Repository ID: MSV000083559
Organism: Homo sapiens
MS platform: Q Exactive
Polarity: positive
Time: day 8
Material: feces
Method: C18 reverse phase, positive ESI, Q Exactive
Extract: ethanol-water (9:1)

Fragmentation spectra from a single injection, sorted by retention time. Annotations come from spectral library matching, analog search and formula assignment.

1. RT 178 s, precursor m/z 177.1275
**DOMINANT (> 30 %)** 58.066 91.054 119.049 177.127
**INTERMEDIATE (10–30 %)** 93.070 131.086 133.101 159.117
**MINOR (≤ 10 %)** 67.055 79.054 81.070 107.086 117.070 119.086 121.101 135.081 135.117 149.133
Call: Ion formula C12H17O+; adduct and structure open.
Annotated peaks: 67.055: C5H7+; 79.054: C6H7+; 81.070: C6H9+; 91.054: C7H7+; 93.070: C7H9+; 107.086: C8H11+; 117.070: C9H9+; 119.049: C8H7O+; 121.101: C9H13+; 131.086: C10H11+; 133.101: C10H13+; 135.081: C9H11O+; 149.133: C11H17+; 159.117: C12H15+; 177.127: C12H17O+ precursor

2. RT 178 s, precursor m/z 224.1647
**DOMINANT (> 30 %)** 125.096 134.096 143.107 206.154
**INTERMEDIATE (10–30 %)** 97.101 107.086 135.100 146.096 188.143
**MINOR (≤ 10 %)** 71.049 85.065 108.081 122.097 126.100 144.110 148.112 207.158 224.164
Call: Ion formula C13H22NO2+; adduct and structure open.
Annotated peaks: 71.049: C4H7O+; 85.065: C5H9O+; 97.101: C7H13+; 107.086: C8H11+; 108.081: C7H10N+; 122.097: C8H12N+; 125.096: C8H13O+; 134.096: C9H12N+; 143.107: C8H15O2+; 146.096: C10H12N+; 188.143: C13H18N+; 206.154: C13H20NO+; 224.164: C13H22NO2+ precursor

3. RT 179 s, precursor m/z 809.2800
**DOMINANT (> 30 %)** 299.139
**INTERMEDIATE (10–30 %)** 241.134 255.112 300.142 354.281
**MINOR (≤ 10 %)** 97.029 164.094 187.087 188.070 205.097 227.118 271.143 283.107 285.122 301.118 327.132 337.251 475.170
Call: Unknown.

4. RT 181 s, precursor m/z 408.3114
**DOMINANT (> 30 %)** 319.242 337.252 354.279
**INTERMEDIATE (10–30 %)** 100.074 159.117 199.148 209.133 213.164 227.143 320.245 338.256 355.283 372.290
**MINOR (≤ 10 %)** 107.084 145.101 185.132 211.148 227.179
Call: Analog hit: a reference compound | CC(CCC(=O)OCCN)C1CCC2C3C(O)CC4CC(O)CCC4(C)C3CC(O)C12C | [M+H]+ | delta -44.0262 | -C2H4O. Likely C24H41NO4, observed as [M+H]+. The formula is firmer than the structure.
Annotated peaks: 159.117: C12H15+; 185.132: C14H17+; 199.148: C15H19+; 209.133: C16H17+; 211.148: C16H19+; 213.164: C16H21+; 319.242: C24H31+; 337.252: C24H33O+; 354.279: C24H36NO+; 372.290: C24H38NO2+

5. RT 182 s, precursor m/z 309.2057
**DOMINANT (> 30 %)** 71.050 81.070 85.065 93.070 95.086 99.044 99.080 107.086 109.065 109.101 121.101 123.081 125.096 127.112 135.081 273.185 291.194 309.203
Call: No confident match or formula.

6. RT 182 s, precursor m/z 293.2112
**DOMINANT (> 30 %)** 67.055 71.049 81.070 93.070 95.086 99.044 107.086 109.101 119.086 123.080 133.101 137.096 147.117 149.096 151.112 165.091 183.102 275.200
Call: Unknown.

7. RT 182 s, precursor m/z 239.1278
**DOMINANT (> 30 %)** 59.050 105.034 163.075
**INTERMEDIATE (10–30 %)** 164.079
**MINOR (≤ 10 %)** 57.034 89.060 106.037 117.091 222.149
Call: C13H19O4+; most likely C13H18O4 as [M+H]+. No structure assigned. Class: Benzene and substituted derivatives.
Structure candidates for C13H18O4 [M+H]+, most likely first: 1-(2-hydroxypropoxy)propan-2-yl benzoate, CC(O)COCC(C)OC(=O)c1ccccc1, p=0.10; something else, p=0.90
Annotated peaks: 57.034: C3H5O+; 59.050: C3H7O+; 105.034: C7H5O+; 117.091: C6H13O2+; 163.075: C10H11O2+

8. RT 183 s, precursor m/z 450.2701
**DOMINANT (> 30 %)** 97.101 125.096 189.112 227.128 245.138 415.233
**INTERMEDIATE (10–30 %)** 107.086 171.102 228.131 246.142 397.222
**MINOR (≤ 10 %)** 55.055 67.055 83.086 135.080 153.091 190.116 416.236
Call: Tentative composition C21H40NO9+.
Annotated peaks: 55.055: C4H7+; 67.055: C5H7+; 83.086: C6H11+; 97.101: C7H13+; 107.086: C8H11+; 125.096: C8H13O+; 135.080: C9H11O+; 153.091: C9H13O2+; 171.102: C9H15O3+; 189.112: C9H17O4+; 227.128: C12H19O4+; 245.138: C12H21O5+; 397.222: C21H33O7+; 415.233: C21H35O8+

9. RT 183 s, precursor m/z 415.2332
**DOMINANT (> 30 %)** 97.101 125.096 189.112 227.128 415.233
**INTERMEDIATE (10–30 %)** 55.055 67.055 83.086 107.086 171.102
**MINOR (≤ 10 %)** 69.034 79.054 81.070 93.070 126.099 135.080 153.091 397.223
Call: Ion formula C21H35O8+; adduct and structure open.
Annotated peaks: 55.055: C4H7+; 67.055: C5H7+; 69.034: C4H5O+; 79.054: C6H7+; 81.070: C6H9+; 83.086: C6H11+; 93.070: C7H9+; 97.101: C7H13+; 107.086: C8H11+; 125.096: C8H13O+; 135.080: C9H11O+; 153.091: C9H13O2+; 171.102: C9H15O3+; 189.112: C9H17O4+; 227.128: C12H19O4+; 397.223: C21H33O7+; 415.233: C21H35O8+ precursor

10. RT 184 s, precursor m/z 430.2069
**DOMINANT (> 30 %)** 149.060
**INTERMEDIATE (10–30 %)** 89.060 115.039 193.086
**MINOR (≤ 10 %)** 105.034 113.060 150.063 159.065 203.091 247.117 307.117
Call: C20H32NO9+; most likely C20H28O9 as [M+NH4]+. No structure assigned.
Structure candidates for C20H28O9 [M+NH4]+, most likely first: O=C(CCCC(=O)OCCOCCOC(=O)c1ccccc1)OCCOCCO (in silico), p=0.13; something else, p=0.87
Annotated peaks: 89.060: C4H9O2+; 105.034: C7H5O+; 113.060: C6H9O2+; 115.039: C5H7O3+; 149.060: C9H9O2+; 193.086: C11H13O3+; 203.091: C9H15O5+; 247.117: C11H19O6+

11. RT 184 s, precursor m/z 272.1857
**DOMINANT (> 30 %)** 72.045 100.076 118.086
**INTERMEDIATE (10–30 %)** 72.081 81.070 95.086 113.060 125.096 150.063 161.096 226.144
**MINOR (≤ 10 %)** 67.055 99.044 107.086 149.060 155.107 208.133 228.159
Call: Ion formula C14H26NO4+; adduct and structure open.
Annotated peaks: 67.055: C5H7+; 72.045: C3H6NO+; 72.081: C4H10N+; 81.070: C6H9+; 95.086: C7H11+; 99.044: C5H7O2+; 100.076: C5H10NO+; 107.086: C8H11+; 113.060: C6H9O2+; 118.086: C5H12NO2+; 125.096: C8H13O+; 149.060: C9H9O2+; 155.107: C9H15O2+; 161.096: C11H13O+; 208.133: C12H18NO2+; 226.144: C12H20NO3+; 228.159: C12H22NO3+

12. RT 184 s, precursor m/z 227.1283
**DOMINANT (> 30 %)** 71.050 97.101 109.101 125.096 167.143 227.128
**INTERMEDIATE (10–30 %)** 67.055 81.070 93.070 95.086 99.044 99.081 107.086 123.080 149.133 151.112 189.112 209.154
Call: Ion formula C12H19O4+; adduct and structure open. May be an in-source fragment.
Annotated peaks: 67.055: C5H7+; 71.050: C4H7O+; 81.070: C6H9+; 93.070: C7H9+; 95.086: C7H11+; 97.101: C7H13+; 99.044: C5H7O2+; 99.081: C6H11O+; 107.086: C8H11+; 109.101: C8H13+; 123.080: C8H11O+; 125.096: C8H13O+; 149.133: C11H17+; 151.112: C10H15O+; 189.112: C9H17O4+; 227.128: C12H19O4+ precursor

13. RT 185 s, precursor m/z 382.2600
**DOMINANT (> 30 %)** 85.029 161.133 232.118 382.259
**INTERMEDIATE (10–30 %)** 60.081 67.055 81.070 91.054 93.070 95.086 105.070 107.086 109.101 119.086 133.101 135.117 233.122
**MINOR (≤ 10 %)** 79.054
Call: Level 3: CAR 14:3;O | C21H35NO5 | [M+H]+.
Annotated peaks: 60.081: C3H10N+; 67.055: C5H7+; 79.054: C6H7+; 81.070: C6H9+; 85.029: C4H5O2+; 91.054: C7H7+; 93.070: C7H9+; 95.086: C7H11+; 105.070: C8H9+; 107.086: C8H11+; 109.101: C8H13+; 119.086: C9H11+; 133.101: C10H13+; 135.117: C10H15+; 161.133: C12H17+; 232.118: C10H18NO5+; 382.259: C21H36NO5+ precursor

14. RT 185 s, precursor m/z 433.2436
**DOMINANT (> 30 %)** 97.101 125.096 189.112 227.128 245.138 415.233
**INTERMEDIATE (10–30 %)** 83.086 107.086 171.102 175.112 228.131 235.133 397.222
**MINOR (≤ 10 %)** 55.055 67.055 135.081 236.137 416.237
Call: Tentative composition C21H37O9+.
Annotated peaks: 55.055: C4H7+; 67.055: C5H7+; 83.086: C6H11+; 97.101: C7H13+; 107.086: C8H11+; 125.096: C8H13O+; 135.081: C9H11O+; 171.102: C9H15O3+; 175.112: C12H15O+; 189.112: C9H17O4+; 227.128: C12H19O4+; 235.133: C14H19O3+; 245.138: C12H21O5+; 397.222: C21H33O7+; 415.233: C21H35O8+

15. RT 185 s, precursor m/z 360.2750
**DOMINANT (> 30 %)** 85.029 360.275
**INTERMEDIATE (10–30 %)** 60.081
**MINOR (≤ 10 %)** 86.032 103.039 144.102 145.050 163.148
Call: Fragments are those of a acylcarnitine. Mass fits CAR 12:0;O, C19H37NO5, as [M+H]+.
Annotated peaks: 60.081: C3H10N+; 85.029: C4H5O2+; 145.050: C6H9O4+; 360.275: C19H38NO5+ precursor

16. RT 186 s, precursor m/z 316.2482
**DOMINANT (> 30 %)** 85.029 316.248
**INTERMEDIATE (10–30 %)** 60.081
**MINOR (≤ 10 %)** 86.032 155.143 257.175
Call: C17H33NO4, seen as [M+H]+: CAR 10:0.
Annotated peaks: 60.081: C3H10N+; 85.029: C4H5O2+; 155.143: C10H19O+; 257.175: C14H25O4+; 316.248: C17H34NO4+ precursor

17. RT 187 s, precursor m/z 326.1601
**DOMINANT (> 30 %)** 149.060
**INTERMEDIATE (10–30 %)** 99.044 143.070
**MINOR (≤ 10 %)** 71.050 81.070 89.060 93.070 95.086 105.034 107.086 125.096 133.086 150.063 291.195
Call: C16H24NO6+; most likely C16H20O6 as [M+NH4]+. No structure assigned. Class: Benzene and substituted derivatives.
Structure candidates for C16H20O6 [M+NH4]+, most likely first: CC(=O)CCC(=O)OCCOCCOC(=O)c1ccccc1 (in silico), p=0.20; something else, p=0.80
Annotated peaks: 89.060: C4H9O2+; 93.070: C7H9+; 95.086: C7H11+; 99.044: C5H7O2+; 105.034: C7H5O+; 125.096: C8H13O+; 143.070: C7H11O3+; 149.060: C9H9O2+

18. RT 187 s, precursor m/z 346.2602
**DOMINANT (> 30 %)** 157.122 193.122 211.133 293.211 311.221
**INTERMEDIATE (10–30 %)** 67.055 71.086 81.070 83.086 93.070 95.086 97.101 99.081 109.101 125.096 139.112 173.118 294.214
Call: C18H36NO5+; most likely C18H32O5 as [M+NH4]+. No structure assigned.
Annotated peaks: 67.055: C5H7+; 71.086: C5H11+; 81.070: C6H9+; 83.086: C6H11+; 93.070: C7H9+; 95.086: C7H11+; 97.101: C7H13+; 99.081: C6H11O+; 109.101: C8H13+; 125.096: C8H13O+; 139.112: C9H15O+; 157.122: C9H17O2+; 173.118: C9H17O3+; 293.211: C18H29O3+; 311.221: C18H31O4+

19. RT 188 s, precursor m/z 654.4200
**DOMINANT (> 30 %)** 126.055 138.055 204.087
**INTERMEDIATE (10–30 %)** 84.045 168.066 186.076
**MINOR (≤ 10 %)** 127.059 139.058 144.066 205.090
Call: Ion formula C35H60NO10+; adduct and structure open.
Annotated peaks: 84.045: C4H6NO+; 126.055: C6H8NO2+; 138.055: C7H8NO2+; 144.066: C6H10NO3+; 168.066: C8H10NO3+; 186.076: C8H12NO4+; 204.087: C8H14NO5+

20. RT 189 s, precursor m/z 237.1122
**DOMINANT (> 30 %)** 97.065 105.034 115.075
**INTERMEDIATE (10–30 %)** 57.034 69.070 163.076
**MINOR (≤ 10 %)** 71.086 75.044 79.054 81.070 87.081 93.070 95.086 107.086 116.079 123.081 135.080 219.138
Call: C13H17O4+; most likely C13H16O4 as [M+H]+. No structure assigned.
Annotated peaks: 57.034: C3H5O+; 69.070: C5H9+; 71.086: C5H11+; 75.044: C3H7O2+; 79.054: C6H7+; 81.070: C6H9+; 87.081: C5H11O+; 93.070: C7H9+; 95.086: C7H11+; 97.065: C6H9O+; 105.034: C7H5O+; 107.086: C8H11+; 115.075: C6H11O2+; 123.081: C8H11O+; 135.080: C9H11O+; 163.076: C10H11O2+
